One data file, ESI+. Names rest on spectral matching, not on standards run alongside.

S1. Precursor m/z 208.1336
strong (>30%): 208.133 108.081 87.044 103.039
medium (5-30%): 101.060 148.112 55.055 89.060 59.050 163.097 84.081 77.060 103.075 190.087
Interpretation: Ion formula C12H18NO2+; adduct and structure open. Observed at 0.6 min.
Annotated peaks: m/z 208.133 C12H18NO2+ (precursor); m/z 148.112 C10H14N+ (loss of C2H4O2); m/z 108.081 C7H10N+; m/z 103.075 C5H11O2+; m/z 101.060 C5H9O2+; m/z 87.044 C4H7O2+; m/z 84.081 C5H10N+; m/z 77.060 C3H9O2+; m/z 59.050 C3H7O+; m/z 55.055 C4H7+

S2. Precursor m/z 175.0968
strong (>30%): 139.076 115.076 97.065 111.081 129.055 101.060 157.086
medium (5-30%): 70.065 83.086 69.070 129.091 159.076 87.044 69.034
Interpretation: Ion C8H15O4+; neutral C8H14O4, RDBE 2; structure open. Observed at 0.5 min.
Annotated peaks: m/z 157.086 C8H13O3+ (loss of H2O); m/z 139.076 C8H11O2+ (loss of 2 H2O); m/z 129.091 C7H13O2+ (loss of CH2O2); m/z 129.055 C6H9O3+ (loss of C2H6O); m/z 115.076 C6H11O2+ (loss of C2H4O2); m/z 111.081 C7H11O+ (loss of CH2O2 + H2O); m/z 101.060 C5H9O2+ (loss of C3H6O2); m/z 97.065 C6H9O+ (loss of C2H6O3); m/z 87.044 C4H7O2+ (loss of C4H8O2); m/z 83.086 C6H11+ (loss of C2H4O4); m/z 69.070 C5H9+; m/z 69.034 C4H5O+

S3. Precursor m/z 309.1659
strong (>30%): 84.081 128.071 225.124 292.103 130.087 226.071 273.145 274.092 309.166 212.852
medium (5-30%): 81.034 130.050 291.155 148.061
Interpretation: C12H25N2O7+; most likely C12H24N2O7 as [M+H]+. No structure assigned. Observed at 0.2 min.
Annotated peaks: m/z 309.166 C12H25N2O7+ (precursor); m/z 291.155 C12H23N2O6+ (loss of H2O); m/z 273.145 C12H21N2O5+ (loss of 2 H2O); m/z 225.124 C11H17N2O3+ (loss of CH8O4); m/z 148.061 C5H10NO4+; m/z 130.087 C6H12NO2+; m/z 130.050 C5H8NO3+; m/z 128.071 C6H10NO2+; m/z 84.081 C5H10N+; m/z 81.034 C5H5O+
Chance of each structure for C12H24N2O7 [M+H]+: 0.36 fructosyl-lysine, NC(CCCCNCC(=O)C(O)C(O)C(O)CO)C(=O)O; 0.08 NC(CCCCNCC1(O)OCC(O)C(O)C1O)C(=O)O; 0.05 NCCCCC(NCC(=O)C(O)C(O)C(O)CO)C(=O)O; 0.05 e-Fructoselysine, NC(CCCCNCC1(O)OC(CO)C(O)C1O)C(=O)O; 0.04 NCCCCC(NCC1(O)OC(CO)C(O)C1O)C(=O)O; 0.42 not listed

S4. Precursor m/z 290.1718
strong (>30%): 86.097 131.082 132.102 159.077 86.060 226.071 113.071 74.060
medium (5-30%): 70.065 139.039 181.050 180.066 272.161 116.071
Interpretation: C12H24N3O5+; most likely C12H23N3O5 as [M+H]+. No structure assigned. Observed at 0.7 min.
Annotated peaks: m/z 272.161 C12H22N3O4+ (loss of H2O); m/z 180.066 C9H10NO3+; m/z 159.077 C6H11N2O3+; m/z 139.039 C7H7O3+; m/z 132.102 C6H14NO2+; m/z 131.082 C5H11N2O2+; m/z 116.071 C5H10NO2+; m/z 113.071 C5H9N2O+; m/z 86.097 C5H12N+; m/z 86.060 C4H8NO+; m/z 74.060 C3H8NO+; m/z 70.065 C4H8N+
Chance of each structure for C12H23N3O5 [M+H]+: 0.14 Gly-Thr-Leu, CC(C)CC(NC(=O)C(NC(=O)CN)C(C)O)C(=O)O; 0.03 Gly-Thr-Ile, CCC(C)C(NC(=O)C(NC(=O)CN)C(C)O)C(=O)O; 0.83 not listed

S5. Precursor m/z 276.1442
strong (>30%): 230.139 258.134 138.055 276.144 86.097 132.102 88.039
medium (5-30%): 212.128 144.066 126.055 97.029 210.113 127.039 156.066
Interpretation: Ion formula C12H22NO6+; adduct and structure open. Class: Carboxylic acids and derivatives. Observed at 0.4 min.
Annotated peaks: m/z 276.144 C12H22NO6+ (precursor); m/z 258.134 C12H20NO5+ (loss of H2O); m/z 230.139 C11H20NO4+ (loss of CH2O2); m/z 212.128 C11H18NO3+ (loss of CH2O2 + H2O); m/z 210.113 C11H16NO3+ (loss of CH6O3); m/z 156.066 C7H10NO3+; m/z 144.066 C6H10NO3+; m/z 138.055 C7H8NO2+; m/z 132.102 C6H14NO2+; m/z 127.039 C6H7O3+; m/z 126.055 C6H8NO2+; m/z 97.029 C5H5O2+; m/z 88.039 C3H6NO2+; m/z 86.097 C5H12N+
Chance of each structure for C12H23NO7 [M+H-H2O]+: 0.25 CC(C)CC(NC(C=O)C(O)C(O)C(O)CO)C(=O)O; 0.06 CC(C)CC(NCC(=O)C(O)C(O)C(O)CO)C(=O)O; 0.69 not listed

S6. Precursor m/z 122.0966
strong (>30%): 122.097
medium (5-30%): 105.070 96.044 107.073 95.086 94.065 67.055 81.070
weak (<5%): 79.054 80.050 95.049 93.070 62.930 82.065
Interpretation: C8H12N+; most likely C8H11N as [M+H]+. No structure assigned. Observed at 0.8 min.
Annotated peaks: m/z 122.097 C8H12N+ (precursor); m/z 105.070 C8H9+ (loss of NH3); m/z 95.086 C7H11+ (loss of HCN); m/z 94.065 C6H8N+ (loss of C2H4); m/z 93.070 C7H9+ (loss of CH3N); m/z 82.065 C5H8N+ (loss of C3H4); m/z 81.070 C6H9+ (loss of C2H3N); m/z 80.050 C5H6N+ (loss of C3H6); m/z 79.054 C6H7+ (loss of C2H5N); m/z 67.055 C5H7+ (loss of C3H5N)
Chance of each structure for C8H11N [M+H]+: 0.16 Phenethylamine, NCCc1ccccc1; 0.04 2,5-Xylidine, Cc1ccc(C)c(N)c1; 0.80 not listed

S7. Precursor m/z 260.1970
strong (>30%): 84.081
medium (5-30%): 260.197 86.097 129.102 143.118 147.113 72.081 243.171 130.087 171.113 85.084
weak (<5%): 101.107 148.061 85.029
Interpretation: C12H26N3O3+; most likely C12H25N3O3 as [M+H]+. No structure assigned. Class: Carboxylic acids and derivatives. Observed at 0.3 min.
Annotated peaks: m/z 260.197 C12H26N3O3+ (precursor); m/z 243.171 C12H23N2O3+ (loss of NH3); m/z 171.113 C8H15N2O2+ (loss of C4H11NO); m/z 147.113 C6H15N2O2+; m/z 143.118 C7H15N2O+; m/z 130.087 C6H12NO2+; m/z 129.102 C6H13N2O+; m/z 101.107 C5H13N2+; m/z 86.097 C5H12N+; m/z 84.081 C5H10N+; m/z 72.081 C4H10N+
Chance of each structure for C12H25N3O3 [M+H]+: 0.17 isoleucyl-lysine, CCC(C)C(N)C(=O)NC(CCCCN)C(=O)O; 0.10 leucyllysine, CC(C)CC(N)C(=O)NC(CCCCN)C(=O)O; 0.04 H-Lys-Leu-OH, CC(C)CC(NC(=O)C(N)CCCCN)C(=O)O; 0.04 Lysyl-Isoleucine, CCC(C)C(NC(=O)C(N)CCCCN)C(=O)O; 0.65 not listed

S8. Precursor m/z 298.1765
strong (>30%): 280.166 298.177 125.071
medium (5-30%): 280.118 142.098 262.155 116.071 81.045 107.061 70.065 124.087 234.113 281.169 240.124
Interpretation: C14H24N3O4+; most likely C14H23N3O4 as [M+H]+. No structure assigned. Observed at 0.9 min.
Annotated peaks: m/z 298.177 C14H24N3O4+ (precursor); m/z 280.166 C14H22N3O3+ (loss of H2O); m/z 262.155 C14H20N3O2+ (loss of 2 H2O); m/z 240.124 C12H18NO4+ (loss of C2H6N2); m/z 234.113 C13H16NO3+ (loss of CH8N2O); m/z 142.098 C6H12N3O+; m/z 125.071 C6H9N2O+; m/z 124.087 C6H10N3+; m/z 116.071 C5H10NO2+; m/z 107.061 C6H7N2+; m/z 81.045 C4H5N2+; m/z 70.065 C4H8N+
Chance of each structure for C14H23N3O4 [M+H]+: 0.21 O=C(O)CCCCCCC(=O)NC(CO)Cc1cnc[nH]1 (in silico); 0.79 not listed

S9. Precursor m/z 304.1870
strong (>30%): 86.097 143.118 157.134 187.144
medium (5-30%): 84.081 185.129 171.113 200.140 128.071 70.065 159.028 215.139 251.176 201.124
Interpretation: C13H26N3O5+; most likely C13H25N3O5 as [M+H]+. No structure assigned. Class: Polypeptides. Observed at 0.5 min.
Annotated peaks: m/z 215.139 C10H19N2O3+ (loss of C3H7NO2); m/z 201.124 C9H17N2O3+; m/z 200.140 C9H18N3O2+; m/z 187.144 C9H19N2O2+; m/z 185.129 C9H17N2O2+; m/z 171.113 C8H15N2O2+; m/z 157.134 C8H17N2O+; m/z 143.118 C7H15N2O+; m/z 128.071 C6H10NO2+; m/z 86.097 C5H12N+; m/z 84.081 C5H10N+; m/z 70.065 C4H8N+
Chance of each structure for C13H25N3O5 [M+H]+: 0.23 Ile-Ala-Thr, CCC(C)C(N)C(=O)NC(C)C(=O)NC(C(=O)O)C(C)O; 0.06 Leu-Ala-Thr, CC(C)CC(N)C(=O)NC(C)C(=O)NC(C(=O)O)C(C)O; 0.71 not listed

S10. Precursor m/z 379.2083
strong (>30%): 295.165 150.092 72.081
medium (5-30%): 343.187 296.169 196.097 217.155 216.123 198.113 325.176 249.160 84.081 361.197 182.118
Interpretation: C16H31N2O8+; most likely C16H30N2O8 as [M+H]+. No structure assigned. Class: Carboxylic acids and derivatives. Observed at 0.5 min.
Annotated peaks: m/z 361.197 C16H29N2O7+ (loss of H2O); m/z 343.187 C16H27N2O6+ (loss of 2 H2O); m/z 325.176 C16H25N2O5+ (loss of 3 H2O); m/z 295.165 C15H23N2O4+ (loss of CH8O4); m/z 249.160 C14H21N2O2+; m/z 217.155 C10H21N2O3+; m/z 216.123 C10H18NO4+; m/z 198.113 C10H16NO3+; m/z 196.097 C10H14NO3+; m/z 182.118 C10H16NO2+; m/z 150.092 C9H12NO+; m/z 84.081 C5H10N+; m/z 72.081 C4H10N+
Chance of each structure for C16H30N2O8 [M+H]+: 0.12 CC(C)C(NC(=O)C(NCC(=O)C(O)C(O)C(O)CO)C(C)C)C(=O)O (in silico); 0.04 CC(C)C(NC(=O)C(NCC1(O)OC(CO)C(O)C1O)C(C)C)C(=O)O (in silico); 0.84 not listed

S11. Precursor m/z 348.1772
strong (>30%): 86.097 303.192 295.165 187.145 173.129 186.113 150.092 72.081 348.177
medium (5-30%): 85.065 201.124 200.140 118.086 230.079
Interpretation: C14H26N3O7+; most likely C14H25N3O7 as [M+H]+. No structure assigned. Class: Polypeptides. Observed at 0.5 min.
Annotated peaks: m/z 348.177 C14H26N3O7+ (precursor); m/z 230.079 C10H14O6+•; m/z 201.124 C9H17N2O3+; m/z 200.140 C9H18N3O2+; m/z 187.145 C9H19N2O2+; m/z 186.113 C9H16NO3+; m/z 173.129 C8H17N2O2+; m/z 150.092 C9H12NO+; m/z 118.086 C5H12NO2+; m/z 86.097 C5H12N+; m/z 85.065 C5H9O+; m/z 72.081 C4H10N+

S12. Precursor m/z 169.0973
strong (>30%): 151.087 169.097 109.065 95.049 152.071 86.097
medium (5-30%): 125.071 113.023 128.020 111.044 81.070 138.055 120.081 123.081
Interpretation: C8H13N2O2+; most likely C8H12N2O2 as [M+H]+. No structure assigned. Observed at 0.6 min.
Annotated peaks: m/z 169.097 C8H13N2O2+ (precursor); m/z 152.071 C8H10NO2+ (loss of NH3); m/z 151.087 C8H11N2O+ (loss of H2O); m/z 138.055 C7H8NO2+ (loss of CH5N); m/z 125.071 C6H9N2O+ (loss of C2H4O); m/z 111.044 C6H7O2+ (loss of C2H6N2); m/z 109.065 C7H9O+ (loss of CH4N2O); m/z 95.049 C6H7O+ (loss of C2H6N2O); m/z 86.097 C5H12N+ (loss of C3HNO2); m/z 81.070 C6H9+ (loss of C2H4N2O2)

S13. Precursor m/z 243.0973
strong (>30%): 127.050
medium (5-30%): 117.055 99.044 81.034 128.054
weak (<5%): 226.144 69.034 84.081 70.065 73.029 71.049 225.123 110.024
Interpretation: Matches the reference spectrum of Thymidine. Formula C10H14N2O5, ion [M+H]+, structure Cc1cn(C2CC(O)C(CO)O2)c(=O)nc1O. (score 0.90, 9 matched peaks). Observed at 0.5 min.
Annotated peaks: m/z 127.050 C5H7N2O2+ from *n1cc(C)c(O)nc1=O; m/z 117.055 C5H9O3+ from *C1CC(O)C(CO)O1; m/z 110.024 C5H4NO2+; m/z 99.044 C5H7O2+; m/z 81.034 C5H5O+; m/z 73.029 C3H5O2+; m/z 71.049 C4H7O+; m/z 69.034 C4H5O+

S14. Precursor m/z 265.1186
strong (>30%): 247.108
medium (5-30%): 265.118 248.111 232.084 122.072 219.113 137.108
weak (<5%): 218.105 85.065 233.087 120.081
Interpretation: C13H17N2O4+; most likely C13H16N2O4 as [M+H]+. No structure assigned. Observed at 0.7 min.
Annotated peaks: m/z 265.118 C13H17N2O4+ (precursor); m/z 247.108 C13H15N2O3+ (loss of H2O); m/z 232.084 C12H12N2O3+•; m/z 219.113 C12H15N2O2+ (loss of CH2O2); m/z 137.108 C8H13N2+
Chance of each structure for C13H16N2O4 [M+H]+: 0.19 COc1cc2c(cc1O)NC(O)C1CCCN1C2=O; 0.05 Cc1c(CO)c2c(n1C)C(=O)C=C(NCCO)C2=O; 0.76 not listed

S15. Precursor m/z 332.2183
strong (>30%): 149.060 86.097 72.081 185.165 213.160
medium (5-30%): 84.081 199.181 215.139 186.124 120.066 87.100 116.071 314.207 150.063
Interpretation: C15H30N3O5+; most likely C15H29N3O5 as [M+H]+. No structure assigned. Observed at 0.9 min.
Annotated peaks: m/z 314.207 C15H28N3O4+ (loss of H2O); m/z 215.139 C10H19N2O3+; m/z 213.160 C11H21N2O2+; m/z 199.181 C11H23N2O+; m/z 186.124 C8H16N3O2+; m/z 185.165 C10H21N2O+; m/z 149.060 C9H9O2+; m/z 120.066 C4H10NO3+; m/z 116.071 C5H10NO2+; m/z 86.097 C5H12N+; m/z 84.081 C5H10N+; m/z 72.081 C4H10N+

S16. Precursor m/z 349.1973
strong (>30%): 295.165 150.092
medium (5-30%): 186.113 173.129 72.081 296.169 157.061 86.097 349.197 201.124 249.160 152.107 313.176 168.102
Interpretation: C15H29N2O7+; most likely C15H28N2O7 as [M+H]+. No structure assigned. Class: Carboxylic acids and derivatives. Observed at 0.5 min.
Annotated peaks: m/z 349.197 C15H29N2O7+ (precursor); m/z 313.176 C15H25N2O5+ (loss of 2 H2O); m/z 295.165 C15H23N2O4+ (loss of 3 H2O); m/z 249.160 C14H21N2O2+; m/z 201.124 C9H17N2O3+; m/z 186.113 C9H16NO3+; m/z 173.129 C8H17N2O2+; m/z 168.102 C9H14NO2+; m/z 157.061 C6H9N2O3+; m/z 152.107 C9H14NO+; m/z 150.092 C9H12NO+; m/z 86.097 C5H12N+; m/z 72.081 C4H10N+

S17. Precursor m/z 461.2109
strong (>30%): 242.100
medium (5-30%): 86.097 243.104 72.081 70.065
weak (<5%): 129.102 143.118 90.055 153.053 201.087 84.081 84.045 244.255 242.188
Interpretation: Ion formula C18H34N2NaO10+; adduct and structure open. Observed at 0.6 min.
Annotated peaks: m/z 242.100 C9H17NNaO5+; m/z 129.102 C6H13N2O+; m/z 86.097 C5H12N+; m/z 72.081 C4H10N+; m/z 70.065 C4H8N+

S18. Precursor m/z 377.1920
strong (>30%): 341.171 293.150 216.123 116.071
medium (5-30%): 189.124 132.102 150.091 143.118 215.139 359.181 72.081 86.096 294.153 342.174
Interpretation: C16H29N2O8+; most likely C16H28N2O8 as [M+H]+. No structure assigned. Observed at 0.7 min.
Annotated peaks: m/z 359.181 C16H27N2O7+ (loss of H2O); m/z 341.171 C16H25N2O6+ (loss of 2 H2O); m/z 293.150 C15H21N2O4+ (loss of CH8O4); m/z 216.123 C10H18NO4+; m/z 215.139 C10H19N2O3+; m/z 189.124 C8H17N2O3+; m/z 150.091 C9H12NO+; m/z 143.118 C7H15N2O+; m/z 132.102 C6H14NO2+; m/z 116.071 C5H10NO2+; m/z 86.096 C5H12N+; m/z 72.081 C4H10N+

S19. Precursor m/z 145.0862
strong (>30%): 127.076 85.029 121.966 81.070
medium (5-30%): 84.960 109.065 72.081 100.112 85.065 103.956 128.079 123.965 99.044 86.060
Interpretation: C7H13O3+; most likely C7H12O3 as [M+H]+. No structure assigned. Observed at 0.7 min.
Annotated peaks: m/z 127.076 C7H11O2+ (loss of H2O); m/z 109.065 C7H9O+ (loss of 2 H2O); m/z 99.044 C5H7O2+ (loss of C2H6O); m/z 85.065 C5H9O+ (loss of C2H4O2); m/z 85.029 C4H5O2+ (loss of C3H8O); m/z 81.070 C6H9+ (loss of CH2O2 + H2O)

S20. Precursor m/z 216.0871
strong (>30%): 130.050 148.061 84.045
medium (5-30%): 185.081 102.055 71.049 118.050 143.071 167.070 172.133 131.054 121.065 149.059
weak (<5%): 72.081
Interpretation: Ion formula C9H14NO5+; adduct and structure open. Class: Carboxylic acids and derivatives. Observed at 0.8 min.
Annotated peaks: m/z 148.061 C5H10NO4+ (loss of C4H4O); m/z 143.071 C7H11O3+ (loss of C2H3NO2); m/z 130.050 C5H8NO3+ (loss of C4H6O2); m/z 121.065 C8H9O+ (loss of CH5NO4); m/z 118.050 C4H8NO3+ (loss of C5H6O2); m/z 102.055 C4H8NO2+; m/z 84.045 C4H6NO+; m/z 72.081 C4H10N+; m/z 71.049 C4H7O+
Chance of each structure for C9H13NO5 [M+H]+: 0.09 2-(but-2-enoylamino)pentanedioic acid, CC=CC(=O)NC(CCC(=O)O)C(=O)O (in silico); 0.06 2-(cyclopropanecarbonylamino)pentanedioic acid, O=C(O)CCC(NC(=O)C1CC1)C(=O)O; 0.85 not listed

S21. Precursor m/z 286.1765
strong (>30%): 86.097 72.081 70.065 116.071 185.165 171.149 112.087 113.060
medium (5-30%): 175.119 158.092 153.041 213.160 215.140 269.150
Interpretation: C13H24N3O4+; most likely C13H23N3O4 as [M+H]+. No structure assigned. Class: Carboxylic acids and derivatives. Observed at 0.5 min.
Annotated peaks: m/z 269.150 C13H21N2O4+ (loss of NH3); m/z 215.140 C10H19N2O3+ (loss of C3H5NO); m/z 213.160 C11H21N2O2+ (loss of C2H3NO2); m/z 185.165 C10H21N2O+; m/z 171.149 C9H19N2O+; m/z 158.092 C6H12N3O2+; m/z 116.071 C5H10NO2+; m/z 113.060 C6H9O2+; m/z 112.087 C5H10N3+; m/z 86.097 C5H12N+; m/z 72.081 C4H10N+; m/z 70.065 C4H8N+
Chance of each structure for C13H23N3O4 [M+H]+: 0.19 CC(C)CC(N)C(=O)NCC(=O)N1CCCC1C(=O)O; 0.15 Gly-Leu-Pro, CC(C)CC(NC(=O)CN)C(=O)N1CCCC1C(=O)O; 0.05 Ala-Val-Pro, CC(N)C(=O)NC(C(=O)N1CCCC1C(=O)O)C(C)C; 0.05 Ile-Gly-Pro, CCC(C)C(N)C(=O)NCC(=O)N1CCCC1C(=O)O; 0.05 Gly-Ile-Pro, CCC(C)C(NC(=O)CN)C(=O)N1CCCC1C(=O)O; 0.51 not listed

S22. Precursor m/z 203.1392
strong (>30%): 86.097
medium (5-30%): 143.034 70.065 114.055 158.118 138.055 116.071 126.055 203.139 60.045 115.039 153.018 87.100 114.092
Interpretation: C9H19N2O3+; most likely C9H18N2O3 as [M+H]+. No structure assigned. Class: Carboxylic acids and derivatives. Observed at 0.4 min.
Annotated peaks: m/z 203.139 C9H19N2O3+ (precursor); m/z 158.118 C8H16NO2+ (loss of CH3NO); m/z 126.055 C6H8NO2+ (loss of C3H11NO); m/z 116.071 C5H10NO2+ (loss of C4H9NO); m/z 115.039 C5H7O3+ (loss of C4H12N2); m/z 114.092 C6H12NO+ (loss of C3H7NO2); m/z 114.055 C5H8NO2+ (loss of C4H11NO); m/z 86.097 C5H12N+; m/z 70.065 C4H8N+; m/z 60.045 C2H6NO+
Chance of each structure for C9H18N2O3 [M+H]+: 0.21 Leu-ala, CC(C)CC(N)C(=O)NC(C)C(=O)O; 0.06 H-ile-ala-oh, CCC(C)C(N)C(=O)NC(C)C(=O)O; 0.73 not listed

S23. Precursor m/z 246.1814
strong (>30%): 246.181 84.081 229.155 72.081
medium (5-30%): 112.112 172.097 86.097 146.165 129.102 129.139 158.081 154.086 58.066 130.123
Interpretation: C11H24N3O3+; most likely C11H23N3O3 as [M+H]+. No structure assigned. Class: Carboxylic acids and derivatives. Observed at 0.3 min.
Annotated peaks: m/z 246.181 C11H24N3O3+ (precursor); m/z 229.155 C11H21N2O3+ (loss of NH3); m/z 172.097 C8H14NO3+ (loss of C3H10N2); m/z 158.081 C7H12NO3+ (loss of C4H12N2); m/z 154.086 C8H12NO2+ (loss of C3H12N2O); m/z 146.165 C7H20N3+; m/z 130.123 C7H16NO+; m/z 129.139 C7H17N2+; m/z 129.102 C6H13N2O+; m/z 112.112 C7H14N+; m/z 86.097 C5H12N+; m/z 84.081 C5H10N+; m/z 72.081 C4H10N+; m/z 58.066 C3H8N+
Chance of each structure for C11H23N3O3 [M+H]+: 0.45 N8-succinylspermidine, NCCCNCCCCNC(=O)CCC(=O)O; 0.55 not listed

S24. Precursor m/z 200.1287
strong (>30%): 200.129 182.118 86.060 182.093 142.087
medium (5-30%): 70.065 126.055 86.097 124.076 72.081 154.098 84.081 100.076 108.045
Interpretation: Ion formula C10H18NO3+; adduct and structure open. Observed at 0.3 min.
Annotated peaks: m/z 200.129 C10H18NO3+ (precursor); m/z 182.118 C10H16NO2+ (loss of H2O); m/z 142.087 C7H12NO2+ (loss of C3H6O); m/z 126.055 C6H8NO2+ (loss of C4H10O); m/z 124.076 C7H10NO+ (loss of C3H8O2); m/z 108.045 C6H6NO+ (loss of C4H12O2); m/z 100.076 C5H10NO+; m/z 86.097 C5H12N+; m/z 86.060 C4H8NO+; m/z 84.081 C5H10N+; m/z 72.081 C4H10N+; m/z 70.065 C4H8N+

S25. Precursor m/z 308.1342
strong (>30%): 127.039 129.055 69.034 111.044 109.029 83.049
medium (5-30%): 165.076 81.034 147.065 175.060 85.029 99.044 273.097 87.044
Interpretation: C12H22NO8+; most likely C12H18O8 as [M+NH4]+. No structure assigned. Observed at 0.4 min.
Annotated peaks: m/z 273.097 C12H17O7+ (loss of H2O + NH3); m/z 175.060 C7H11O5+; m/z 165.076 C6H13O5+; m/z 147.065 C6H11O4+; m/z 129.055 C6H9O3+; m/z 127.039 C6H7O3+; m/z 111.044 C6H7O2+; m/z 109.029 C6H5O2+; m/z 99.044 C5H7O2+; m/z 87.044 C4H7O2+; m/z 85.029 C4H5O2+; m/z 83.049 C5H7O+; m/z 81.034 C5H5O+; m/z 69.034 C4H5O+

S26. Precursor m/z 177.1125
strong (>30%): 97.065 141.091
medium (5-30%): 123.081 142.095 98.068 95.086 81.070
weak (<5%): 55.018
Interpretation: C8H17O4+; most likely C8H16O4 as [M+H]+. No structure assigned. Observed at 0.7 min.
Annotated peaks: m/z 141.091 C8H13O2+ (loss of 2 H2O); m/z 123.081 C8H11O+ (loss of 3 H2O); m/z 97.065 C6H9O+ (loss of C2H8O3); m/z 95.086 C7H11+ (loss of CH6O4); m/z 81.070 C6H9+ (loss of C2H8O4)
Chance of each structure for C8H16O4 [M+H]+: 0.18 CC(O)C1(O)CCC(O)OC1C (in silico); 0.04 2,3-Dihydropyrenophorolic acid, CC(O)CCC(O)CCC(=O)O; 0.78 not listed

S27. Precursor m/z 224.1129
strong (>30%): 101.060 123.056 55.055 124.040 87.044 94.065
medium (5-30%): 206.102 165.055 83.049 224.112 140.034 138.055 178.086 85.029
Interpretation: Ion formula C8H18NO6+; adduct and structure open. Observed at 0.3 min.
Annotated peaks: m/z 224.112 C8H18NO6+ (precursor); m/z 206.102 C8H16NO5+ (loss of H2O); m/z 140.034 C6H6NO3+ (loss of C2H12O3); m/z 138.055 C7H8NO2+ (loss of CH10O4); m/z 124.040 C6H6NO2+; m/z 101.060 C5H9O2+; m/z 94.065 C6H8N+; m/z 87.044 C4H7O2+; m/z 85.029 C4H5O2+; m/z 83.049 C5H7O+; m/z 55.055 C4H7+

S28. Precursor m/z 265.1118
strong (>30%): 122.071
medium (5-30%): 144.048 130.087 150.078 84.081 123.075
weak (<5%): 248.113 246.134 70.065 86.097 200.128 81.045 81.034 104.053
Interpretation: Ion formula C12H17N4OS+; adduct and structure open. Class: Diazines. Observed at 0.3 min.
Annotated peaks: m/z 144.048 C6H10NOS+; m/z 122.071 C6H8N3+; m/z 84.081 C5H10N+

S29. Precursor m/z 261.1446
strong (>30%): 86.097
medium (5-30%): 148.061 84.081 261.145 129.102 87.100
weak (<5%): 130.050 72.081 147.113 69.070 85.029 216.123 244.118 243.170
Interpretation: [M+H]+ of Leu-Glu (C11H20N2O5); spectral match. CC(C)CC(N)C(=O)NC(CCC(=O)O)C(=O)O Regioisomers cannot be ruled out by MS2. Observed at 0.4 min.
Annotated peaks: m/z 261.145 C11H21N2O5+ (precursor); m/z 148.061 C5H10NO4+; m/z 147.113 C6H15N2O2+; m/z 130.050 C5H8NO3+; m/z 129.102 C6H13N2O+; m/z 86.097 C5H12N+; m/z 85.029 C4H5O2+; m/z 84.081 C5H10N+; m/z 72.081 C4H10N+; m/z 69.070 C5H9+

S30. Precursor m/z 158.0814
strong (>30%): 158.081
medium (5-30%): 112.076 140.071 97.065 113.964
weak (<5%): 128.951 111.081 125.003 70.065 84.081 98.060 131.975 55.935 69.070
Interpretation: C7H12NO3+; most likely C7H11NO3 as [M+H]+. No structure assigned. Observed at 0.5 min.
Annotated peaks: m/z 158.081 C7H12NO3+ (precursor); m/z 140.071 C7H10NO2+ (loss of H2O); m/z 112.076 C6H10NO+ (loss of CH2O2); m/z 98.060 C5H8NO+ (loss of C2H4O2); m/z 97.065 C6H9O+ (loss of CH3NO2); m/z 84.081 C5H10N+ (loss of C2H2O3); m/z 70.065 C4H8N+ (loss of C3H4O3); m/z 69.070 C5H9+ (loss of C2H3NO3)

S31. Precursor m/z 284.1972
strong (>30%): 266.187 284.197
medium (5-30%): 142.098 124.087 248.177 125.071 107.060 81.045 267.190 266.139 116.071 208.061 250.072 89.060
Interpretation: C14H26N3O3+; most likely C14H25N3O3 as [M+H]+. No structure assigned. Observed at 0.7 min.
Annotated peaks: m/z 284.197 C14H26N3O3+ (precursor); m/z 266.187 C14H24N3O2+ (loss of H2O); m/z 248.177 C14H22N3O+ (loss of 2 H2O); m/z 142.098 C6H12N3O+; m/z 125.071 C6H9N2O+; m/z 124.087 C6H10N3+; m/z 116.071 C5H10NO2+; m/z 107.060 C6H7N2+; m/z 81.045 C4H5N2+
Chance of each structure for C14H25N3O3 [M+H]+: 0.06 CCCCCC(O)CC(=O)NC(CO)Cc1cnc[nH]1 (in silico); 0.03 O=C(CCCCCCCO)NC(CO)Cc1cnc[nH]1 (in silico); 0.03 CCC(O)CCCCC(=O)NC(CO)Cc1cnc[nH]1 (in silico); 0.88 not listed

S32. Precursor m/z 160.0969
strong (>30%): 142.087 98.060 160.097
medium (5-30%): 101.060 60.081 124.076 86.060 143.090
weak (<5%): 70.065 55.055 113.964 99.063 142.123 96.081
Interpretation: Ion formula C7H14NO3+; adduct and structure open. Class: Pyrrolidines. Observed at 0.4 min.
Annotated peaks: m/z 160.097 C7H14NO3+ (precursor); m/z 142.087 C7H12NO2+ (loss of H2O); m/z 124.076 C7H10NO+ (loss of 2 H2O); m/z 101.060 C5H9O2+ (loss of C2H5NO); m/z 98.060 C5H8NO+ (loss of C2H6O2); m/z 86.060 C4H8NO+ (loss of C3H6O2); m/z 70.065 C4H8N+ (loss of C3H6O3); m/z 60.081 C3H10N+; m/z 55.055 C4H7+

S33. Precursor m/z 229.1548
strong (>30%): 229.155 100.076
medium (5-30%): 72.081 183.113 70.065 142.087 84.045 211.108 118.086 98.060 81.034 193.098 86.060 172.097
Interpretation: Ion formula C11H21N2O3+; adduct and structure open. Observed at 0.4 min.
Annotated peaks: m/z 229.155 C11H21N2O3+ (precursor); m/z 183.113 C9H15N2O2+ (loss of C2H6O); m/z 172.097 C8H14NO3+ (loss of C3H7N); m/z 142.087 C7H12NO2+ (loss of C4H9NO); m/z 118.086 C5H12NO2+; m/z 100.076 C5H10NO+; m/z 98.060 C5H8NO+; m/z 86.060 C4H8NO+; m/z 84.045 C4H6NO+; m/z 81.034 C5H5O+; m/z 72.081 C4H10N+; m/z 70.065 C4H8N+

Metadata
Organism: Homo sapiens
Instrument: Q Exactive
Study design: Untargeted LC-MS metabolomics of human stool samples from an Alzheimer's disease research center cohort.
Material: stool
Title: U19 Stanford ADRC Samples
